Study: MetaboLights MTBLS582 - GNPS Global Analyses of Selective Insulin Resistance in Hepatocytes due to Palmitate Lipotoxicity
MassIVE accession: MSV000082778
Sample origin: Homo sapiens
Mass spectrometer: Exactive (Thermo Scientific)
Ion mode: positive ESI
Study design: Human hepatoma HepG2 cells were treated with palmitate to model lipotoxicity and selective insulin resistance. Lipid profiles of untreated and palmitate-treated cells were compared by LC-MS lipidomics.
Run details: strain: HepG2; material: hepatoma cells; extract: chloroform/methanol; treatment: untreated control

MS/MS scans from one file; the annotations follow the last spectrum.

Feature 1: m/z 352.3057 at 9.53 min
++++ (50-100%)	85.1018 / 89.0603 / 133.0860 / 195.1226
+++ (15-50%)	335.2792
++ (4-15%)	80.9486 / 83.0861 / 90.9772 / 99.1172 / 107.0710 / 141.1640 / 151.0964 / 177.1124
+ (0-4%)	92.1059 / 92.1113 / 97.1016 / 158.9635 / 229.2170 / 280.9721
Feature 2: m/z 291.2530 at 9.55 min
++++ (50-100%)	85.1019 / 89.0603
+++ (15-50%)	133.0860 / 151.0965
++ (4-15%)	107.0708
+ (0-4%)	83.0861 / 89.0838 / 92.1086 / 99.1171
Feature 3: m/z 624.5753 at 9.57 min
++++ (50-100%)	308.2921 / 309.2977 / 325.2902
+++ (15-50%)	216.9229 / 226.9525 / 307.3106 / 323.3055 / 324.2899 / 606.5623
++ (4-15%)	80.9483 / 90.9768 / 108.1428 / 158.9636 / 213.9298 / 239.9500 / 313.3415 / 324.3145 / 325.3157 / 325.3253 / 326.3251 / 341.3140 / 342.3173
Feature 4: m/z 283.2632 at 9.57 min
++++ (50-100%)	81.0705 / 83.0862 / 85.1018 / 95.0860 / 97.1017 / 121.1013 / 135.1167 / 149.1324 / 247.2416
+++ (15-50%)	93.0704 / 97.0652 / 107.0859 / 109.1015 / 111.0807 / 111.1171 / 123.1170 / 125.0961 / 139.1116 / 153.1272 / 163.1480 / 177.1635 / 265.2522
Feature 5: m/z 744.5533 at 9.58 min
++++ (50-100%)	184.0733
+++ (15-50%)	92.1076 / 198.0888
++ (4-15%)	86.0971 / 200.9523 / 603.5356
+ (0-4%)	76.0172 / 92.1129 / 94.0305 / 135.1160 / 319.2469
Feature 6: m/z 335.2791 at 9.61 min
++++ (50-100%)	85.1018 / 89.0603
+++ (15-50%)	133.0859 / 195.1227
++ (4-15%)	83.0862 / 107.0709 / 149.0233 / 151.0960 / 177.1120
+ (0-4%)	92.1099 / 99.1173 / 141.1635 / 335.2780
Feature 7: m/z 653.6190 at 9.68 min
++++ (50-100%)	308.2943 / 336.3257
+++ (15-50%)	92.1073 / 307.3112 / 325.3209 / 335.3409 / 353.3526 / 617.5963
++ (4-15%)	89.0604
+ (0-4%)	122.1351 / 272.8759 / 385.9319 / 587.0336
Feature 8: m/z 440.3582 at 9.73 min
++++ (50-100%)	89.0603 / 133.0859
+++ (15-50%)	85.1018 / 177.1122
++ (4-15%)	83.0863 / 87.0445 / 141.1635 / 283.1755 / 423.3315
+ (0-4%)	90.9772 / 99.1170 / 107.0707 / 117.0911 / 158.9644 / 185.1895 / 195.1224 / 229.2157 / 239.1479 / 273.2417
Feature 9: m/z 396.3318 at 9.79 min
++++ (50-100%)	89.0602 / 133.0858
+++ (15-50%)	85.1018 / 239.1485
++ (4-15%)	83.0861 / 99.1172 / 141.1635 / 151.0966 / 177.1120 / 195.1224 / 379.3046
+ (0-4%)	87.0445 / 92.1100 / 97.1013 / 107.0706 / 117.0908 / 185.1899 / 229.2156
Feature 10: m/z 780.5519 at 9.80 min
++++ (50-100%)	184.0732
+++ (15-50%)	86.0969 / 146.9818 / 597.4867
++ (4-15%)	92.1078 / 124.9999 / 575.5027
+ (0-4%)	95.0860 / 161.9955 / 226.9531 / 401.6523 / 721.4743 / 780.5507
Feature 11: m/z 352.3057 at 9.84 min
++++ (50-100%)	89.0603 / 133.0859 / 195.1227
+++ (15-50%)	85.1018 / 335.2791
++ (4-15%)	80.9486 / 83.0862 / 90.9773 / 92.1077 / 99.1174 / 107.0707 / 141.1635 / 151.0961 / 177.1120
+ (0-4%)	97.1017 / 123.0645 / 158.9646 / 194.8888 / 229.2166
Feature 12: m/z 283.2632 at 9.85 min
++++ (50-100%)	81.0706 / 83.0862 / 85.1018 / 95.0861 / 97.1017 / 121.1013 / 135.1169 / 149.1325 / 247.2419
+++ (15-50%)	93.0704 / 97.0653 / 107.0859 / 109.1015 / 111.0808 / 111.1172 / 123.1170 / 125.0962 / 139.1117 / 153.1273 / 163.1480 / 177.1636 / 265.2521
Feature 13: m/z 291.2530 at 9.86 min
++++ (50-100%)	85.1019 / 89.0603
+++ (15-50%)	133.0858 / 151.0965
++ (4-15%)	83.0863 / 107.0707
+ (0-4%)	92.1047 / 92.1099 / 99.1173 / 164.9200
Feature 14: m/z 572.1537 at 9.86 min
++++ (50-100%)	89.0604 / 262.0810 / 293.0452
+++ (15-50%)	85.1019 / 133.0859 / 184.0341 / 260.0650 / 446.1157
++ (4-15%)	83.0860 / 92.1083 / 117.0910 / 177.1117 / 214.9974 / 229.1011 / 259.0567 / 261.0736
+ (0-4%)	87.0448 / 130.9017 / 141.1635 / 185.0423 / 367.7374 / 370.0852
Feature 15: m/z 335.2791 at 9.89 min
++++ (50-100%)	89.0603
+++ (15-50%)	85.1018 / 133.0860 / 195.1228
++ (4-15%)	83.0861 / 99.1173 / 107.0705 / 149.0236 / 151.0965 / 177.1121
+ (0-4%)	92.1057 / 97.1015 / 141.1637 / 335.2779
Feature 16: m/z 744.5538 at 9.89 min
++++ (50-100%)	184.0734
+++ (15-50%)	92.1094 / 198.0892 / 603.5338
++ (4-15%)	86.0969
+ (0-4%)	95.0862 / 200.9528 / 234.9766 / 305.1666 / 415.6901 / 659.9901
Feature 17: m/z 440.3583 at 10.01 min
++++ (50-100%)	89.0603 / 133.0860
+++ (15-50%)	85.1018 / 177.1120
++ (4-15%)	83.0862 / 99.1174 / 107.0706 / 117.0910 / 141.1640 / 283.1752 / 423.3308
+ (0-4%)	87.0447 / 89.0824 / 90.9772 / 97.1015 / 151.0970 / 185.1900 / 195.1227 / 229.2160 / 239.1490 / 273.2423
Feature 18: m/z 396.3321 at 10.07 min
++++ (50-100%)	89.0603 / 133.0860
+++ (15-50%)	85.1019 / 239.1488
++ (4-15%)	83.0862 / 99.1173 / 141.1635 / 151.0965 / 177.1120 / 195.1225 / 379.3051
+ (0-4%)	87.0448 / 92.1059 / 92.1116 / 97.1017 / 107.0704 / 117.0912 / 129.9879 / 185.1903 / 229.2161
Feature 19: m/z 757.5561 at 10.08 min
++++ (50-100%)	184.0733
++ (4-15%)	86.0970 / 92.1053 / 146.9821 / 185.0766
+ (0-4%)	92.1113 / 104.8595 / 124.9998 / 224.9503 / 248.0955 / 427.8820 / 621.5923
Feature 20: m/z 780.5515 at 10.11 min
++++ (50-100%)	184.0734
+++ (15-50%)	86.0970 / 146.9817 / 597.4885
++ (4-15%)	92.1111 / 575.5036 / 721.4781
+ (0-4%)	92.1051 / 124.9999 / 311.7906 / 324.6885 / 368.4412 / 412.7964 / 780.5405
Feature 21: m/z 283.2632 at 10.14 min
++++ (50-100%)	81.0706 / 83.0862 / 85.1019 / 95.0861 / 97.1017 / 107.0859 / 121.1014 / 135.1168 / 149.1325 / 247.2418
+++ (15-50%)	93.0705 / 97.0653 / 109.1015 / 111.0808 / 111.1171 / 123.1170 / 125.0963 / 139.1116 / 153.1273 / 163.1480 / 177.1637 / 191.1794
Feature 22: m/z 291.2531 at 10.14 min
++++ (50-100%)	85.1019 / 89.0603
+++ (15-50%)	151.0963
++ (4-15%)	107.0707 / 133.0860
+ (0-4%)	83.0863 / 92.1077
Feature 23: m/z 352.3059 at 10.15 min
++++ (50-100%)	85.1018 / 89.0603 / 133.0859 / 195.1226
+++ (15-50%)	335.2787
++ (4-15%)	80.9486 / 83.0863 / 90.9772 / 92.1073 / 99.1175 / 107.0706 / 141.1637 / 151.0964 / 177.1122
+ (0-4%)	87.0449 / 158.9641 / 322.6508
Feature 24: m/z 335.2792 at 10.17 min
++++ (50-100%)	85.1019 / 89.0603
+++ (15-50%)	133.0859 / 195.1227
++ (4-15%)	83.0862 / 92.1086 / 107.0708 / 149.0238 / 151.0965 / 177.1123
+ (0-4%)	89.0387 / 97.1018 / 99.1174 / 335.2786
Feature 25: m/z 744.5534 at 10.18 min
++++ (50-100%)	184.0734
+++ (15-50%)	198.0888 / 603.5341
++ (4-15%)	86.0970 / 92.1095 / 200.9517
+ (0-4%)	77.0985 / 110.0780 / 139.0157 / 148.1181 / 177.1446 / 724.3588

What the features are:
1 (352.3057): Ion C18H42NO5+, likely [M+NH4]+ of C18H38O5; structure open. Likely class: Organooxygen compounds.
Peak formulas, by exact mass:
  83.0861 C6H11+
  85.1018 C6H13+
  99.1172 C7H15+
  107.0710 C4H11O3+
  141.1640 C10H21+
  151.0964 C6H15O4+
  195.1226 C8H19O5+
Chance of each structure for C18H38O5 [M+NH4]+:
  2-[2-[2-(2-decoxyethoxy)ethoxy]ethoxy]ethanol, CCCCCCCCCCOCCOCCOCCOCCO 20%
  2-[2-[2-[2-(8-methylnonoxy)ethoxy]ethoxy]ethoxy]ethanol, CC(C)CCCCCCCOCCOCCOCCOCCO 5%
  not listed 75%
2 (291.2530): Ion C16H35O4+, likely [M+H]+ of C16H34O4; structure open. Likely class: Organooxygen compounds. Confidence 1.00.
Peak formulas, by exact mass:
  85.1019 C6H13+
  107.0708 C4H11O3+
  151.0965 C6H15O4+
Chance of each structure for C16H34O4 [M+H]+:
  2-[2-(2-decoxyethoxy)ethoxy]ethanol, CCCCCCCCCCOCCOCCOCCO 30%
  2-[2-[2-(8-methylnonoxy)ethoxy]ethoxy]ethanol, CC(C)CCCCCCCOCCOCCOCCO 16%
  2-[2-[2-(7-methylnonoxy)ethoxy]ethoxy]ethanol, CCC(C)CCCCCCOCCOCCOCCO 6%
  2-[2-[2-(3-methylnonoxy)ethoxy]ethoxy]ethanol, CCCCCCC(C)CCOCCOCCOCCO 6%
  not listed 42%
3 (624.5753): Unassigned.
4 (283.2632): Composition C18H35O2+; not identified further.
Peak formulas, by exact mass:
  81.0705 C6H9+
  83.0862 C6H11+
  85.1018 C6H13+
  93.0704 C7H9+
  95.0860 C7H11+
  97.0652 C6H9O+
  97.1017 C7H13+
  107.0859 C8H11+
  109.1015 C8H13+
  111.0807 C7H11O+
  111.1171 C8H15+
  121.1013 C9H13+
  123.1170 C9H15+
  125.0961 C8H13O+
  135.1167 C10H15+
  139.1116 C9H15O+
  149.1324 C11H17+
  153.1272 C10H17O+
5 (744.5533): Composition C41H79NO8P+; not identified further. Confidence 0.97.
Peak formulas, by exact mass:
  86.0971 C5H12N+
  184.0733 C5H15NO4P+
  198.0888 C6H17NO4P+
  603.5356 C39H71O4+
6 (335.2791): Ion C18H39O5+, likely [M+H]+ of C18H38O5; structure open. Likely class: Organooxygen compounds.
Peak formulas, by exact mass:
  83.0862 C6H11+
  85.1018 C6H13+
  107.0709 C4H11O3+
  195.1227 C8H19O5+
  335.2780 precursor
Chance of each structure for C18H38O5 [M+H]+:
  2-[2-[2-(2-decoxyethoxy)ethoxy]ethoxy]ethanol, CCCCCCCCCCOCCOCCOCCOCCO 30%
  2-[2-[2-[2-(3-methylnonoxy)ethoxy]ethoxy]ethoxy]ethanol, CCCCCCC(C)CCOCCOCCOCCOCCO 7%
  2-[2-[2-[2-(8-methylnonoxy)ethoxy]ethoxy]ethoxy]ethanol, CC(C)CCCCCCCOCCOCCOCCOCCO 6%
  2-[2-[2-[2-(7-methylnonoxy)ethoxy]ethoxy]ethoxy]ethanol, CCC(C)CCCCCCOCCOCCOCCOCCO 3%
  not listed 54%
7 (653.6190): Unassigned.
8 (440.3582): Ion C22H50NO7+, likely [M+NH4]+ of C22H46O7; structure open. Confidence 0.99.
Peak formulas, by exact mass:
  83.0863 C6H11+
  85.1018 C6H13+
  87.0445 C4H7O2+
  89.0603 C4H9O2+
  133.0859 C6H13O3+
  141.1635 C10H21+
  177.1122 C8H17O4+
  283.1755 C12H27O7+
Chance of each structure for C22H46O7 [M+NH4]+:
  CCCCCCCCCCOCCOCCOCCOCCOCCOCCO 45%
  CC(C)CCCCCCCOCCOCCOCCOCCOCCOCCO 6%
  not listed 49%
9 (396.3318): Ion C20H46NO6+, likely [M+NH4]+ of C20H42O6; structure open. Confidence 0.97.
Peak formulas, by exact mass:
  83.0861 C6H11+
  85.1018 C6H13+
  89.0602 C4H9O2+
  99.1172 C7H15+
  133.0858 C6H13O3+
  141.1635 C10H21+
  151.0966 C6H15O4+
  177.1120 C8H17O4+
Chance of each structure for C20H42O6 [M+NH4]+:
  2-[2-[2-[2-(2-decoxyethoxy)ethoxy]ethoxy]ethoxy]ethanol, CCCCCCCCCCOCCOCCOCCOCCOCCO 52%
  CCCCC(C)CCCCOCCOCCOCCOCCOCCO 6%
  CCCCCCC(C)CCOCCOCCOCCOCCOCCO 5%
  CC(C)CCCCCCCOCCOCCOCCOCCOCCO 4%
  CCCCCC(C)CCCOCCOCCOCCOCCOCCO 4%
  not listed 29%
10 (780.5519): Composition C42H80NNaO8P+; not identified further. Likely class: Glycerophospholipids.
Peak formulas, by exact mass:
  86.0969 C5H12N+
  146.9818 C2H5NaO4P+
  575.5027 C35H68NaO4+
  780.5507 precursor
11 (352.3057): Ion C18H42NO5+, likely [M+NH4]+ of C18H38O5; structure open. Likely class: Organooxygen compounds.
Peak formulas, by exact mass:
  83.0862 C6H11+
  85.1018 C6H13+
  99.1174 C7H15+
  107.0707 C4H11O3+
  141.1635 C10H21+
  151.0961 C6H15O4+
  195.1227 C8H19O5+
Chance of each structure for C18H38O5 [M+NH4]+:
  2-[2-[2-(2-decoxyethoxy)ethoxy]ethoxy]ethanol, CCCCCCCCCCOCCOCCOCCOCCO 20%
  2-[2-[2-[2-(8-methylnonoxy)ethoxy]ethoxy]ethoxy]ethanol, CC(C)CCCCCCCOCCOCCOCCOCCO 5%
  not listed 75%
12 (283.2632): Composition C18H35O2+; not identified further. Confidence 1.00.
Peak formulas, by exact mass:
  81.0706 C6H9+
  83.0862 C6H11+
  85.1018 C6H13+
  93.0704 C7H9+
  95.0861 C7H11+
  97.0653 C6H9O+
  97.1017 C7H13+
  107.0859 C8H11+
  109.1015 C8H13+
  111.0808 C7H11O+
  111.1172 C8H15+
  121.1013 C9H13+
  123.1170 C9H15+
  125.0962 C8H13O+
  135.1169 C10H15+
  139.1117 C9H15O+
  149.1325 C11H17+
  153.1273 C10H17O+
13 (291.2530): Ion C16H35O4+, likely [M+H]+ of C16H34O4; structure open. Confidence 1.00.
Peak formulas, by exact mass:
  83.0863 C6H11+
  85.1019 C6H13+
  107.0707 C4H11O3+
  151.0965 C6H15O4+
Chance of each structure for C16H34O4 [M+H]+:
  2-[2-(2-decoxyethoxy)ethoxy]ethanol, CCCCCCCCCCOCCOCCOCCO 30%
  2-[2-[2-(8-methylnonoxy)ethoxy]ethoxy]ethanol, CC(C)CCCCCCCOCCOCCOCCO 16%
  2-[2-[2-(7-methylnonoxy)ethoxy]ethoxy]ethanol, CCC(C)CCCCCCOCCOCCOCCO 6%
  2-[2-[2-(3-methylnonoxy)ethoxy]ethoxy]ethanol, CCCCCCC(C)CCOCCOCCOCCO 6%
  not listed 42%
14 (572.1537): Ion C24H23FN7O9+; neutral C24H22FN7O9, RDBE 17; structure open.
Peak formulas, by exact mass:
  83.0860 C6H11+
  85.1019 C6H13+
  89.0604 C4H9O2+
  117.0910 C6H13O2+
  133.0859 C6H13O3+
  229.1011 C18H13+
  293.0452 C17H9O5+
  446.1157 C22H15FN6O4+•
15 (335.2791): Composition C18H39O5+; not identified further. Likely class: Organooxygen compounds. Possibly an in-source product of 11.
Peak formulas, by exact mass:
  83.0861 C6H11+
  85.1018 C6H13+
  99.1173 C7H15+
  107.0705 C4H11O3+
  151.0965 C6H15O4+
  195.1228 C8H19O5+
  335.2779 precursor
16 (744.5538): Composition C41H79NO8P+; not identified further.
Peak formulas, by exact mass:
  86.0969 C5H12N+
  184.0734 C5H15NO4P+
  198.0892 C6H17NO4P+
17 (440.3583): Ion C22H50NO7+, likely [M+NH4]+ of C22H46O7; structure open. Likely class: Organooxygen compounds.
Peak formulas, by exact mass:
  83.0862 C6H11+
  85.1018 C6H13+
  89.0603 C4H9O2+
  99.1174 C7H15+
  107.0706 C4H11O3+
  117.0910 C6H13O2+
  133.0860 C6H13O3+
  141.1640 C10H21+
  177.1120 C8H17O4+
Chance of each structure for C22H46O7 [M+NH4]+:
  CCCCCCCCCCOCCOCCOCCOCCOCCOCCO 45%
  CC(C)CCCCCCCOCCOCCOCCOCCOCCOCCO 6%
  not listed 49%
18 (396.3321): Ion C20H46NO6+, likely [M+NH4]+ of C20H42O6; structure open. Confidence 0.97.
Peak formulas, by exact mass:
  83.0862 C6H11+
  85.1019 C6H13+
  89.0603 C4H9O2+
  99.1173 C7H15+
  133.0860 C6H13O3+
  141.1635 C10H21+
  151.0965 C6H15O4+
  177.1120 C8H17O4+
  195.1225 C8H19O5+
  239.1488 C10H23O6+
Chance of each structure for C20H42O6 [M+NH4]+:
  2-[2-[2-[2-(2-decoxyethoxy)ethoxy]ethoxy]ethoxy]ethanol, CCCCCCCCCCOCCOCCOCCOCCOCCO 52%
  CCCCC(C)CCCCOCCOCCOCCOCCOCCO 6%
  CCCCCCC(C)CCOCCOCCOCCOCCOCCO 5%
  CC(C)CCCCCCCOCCOCCOCCOCCOCCO 4%
  CCCCCC(C)CCCOCCOCCOCCOCCOCCO 4%
  not listed 29%
19 (757.5561): No confident match or formula.
20 (780.5515): Composition C42H80NNaO8P+; not identified further. Confidence 0.99.
Peak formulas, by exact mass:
  86.0970 C5H12N+
  146.9817 C2H5NaO4P+
21 (283.2632): Composition C18H35O2+; not identified further.
Peak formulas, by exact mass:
  81.0706 C6H9+
  83.0862 C6H11+
  85.1019 C6H13+
  93.0705 C7H9+
  95.0861 C7H11+
  97.0653 C6H9O+
  97.1017 C7H13+
  107.0859 C8H11+
  109.1015 C8H13+
  111.0808 C7H11O+
  111.1171 C8H15+
  121.1014 C9H13+
  123.1170 C9H15+
  125.0963 C8H13O+
  135.1168 C10H15+
  139.1116 C9H15O+
  149.1325 C11H17+
  153.1273 C10H17O+
22 (291.2531): Ion C16H35O4+, likely [M+H]+ of C16H34O4; structure open. Likely class: Organooxygen compounds. Confidence 1.00.
Peak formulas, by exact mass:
  85.1019 C6H13+
  107.0707 C4H11O3+
  151.0963 C6H15O4+
Chance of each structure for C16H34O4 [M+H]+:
  2-[2-(2-decoxyethoxy)ethoxy]ethanol, CCCCCCCCCCOCCOCCOCCO 30%
  2-[2-[2-(8-methylnonoxy)ethoxy]ethoxy]ethanol, CC(C)CCCCCCCOCCOCCOCCO 16%
  2-[2-[2-(7-methylnonoxy)ethoxy]ethoxy]ethanol, CCC(C)CCCCCCOCCOCCOCCO 6%
  2-[2-[2-(3-methylnonoxy)ethoxy]ethoxy]ethanol, CCCCCCC(C)CCOCCOCCOCCO 6%
  not listed 42%
23 (352.3059): Ion C18H42NO5+, likely [M+NH4]+ of C18H38O5; structure open. Likely class: Organooxygen compounds.
Peak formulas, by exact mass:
  83.0863 C6H11+
  85.1018 C6H13+
  99.1175 C7H15+
  107.0706 C4H11O3+
  141.1637 C10H21+
  151.0964 C6H15O4+
  195.1226 C8H19O5+
Chance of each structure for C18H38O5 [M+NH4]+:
  2-[2-[2-(2-decoxyethoxy)ethoxy]ethoxy]ethanol, CCCCCCCCCCOCCOCCOCCOCCO 20%
  2-[2-[2-[2-(8-methylnonoxy)ethoxy]ethoxy]ethoxy]ethanol, CC(C)CCCCCCCOCCOCCOCCOCCO 5%
  not listed 75%
24 (335.2792): Composition C18H39O5+; not identified further. Confidence 1.00.
Peak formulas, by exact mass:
  83.0862 C6H11+
  85.1019 C6H13+
  107.0708 C4H11O3+
  151.0965 C6H15O4+
  195.1227 C8H19O5+
  335.2786 precursor
25 (744.5534): Composition C41H79NO8P+; not identified further. Confidence 0.97.
Peak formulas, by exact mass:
  86.0970 C5H12N+
  184.0734 C5H15NO4P+
  198.0888 C6H17NO4P+
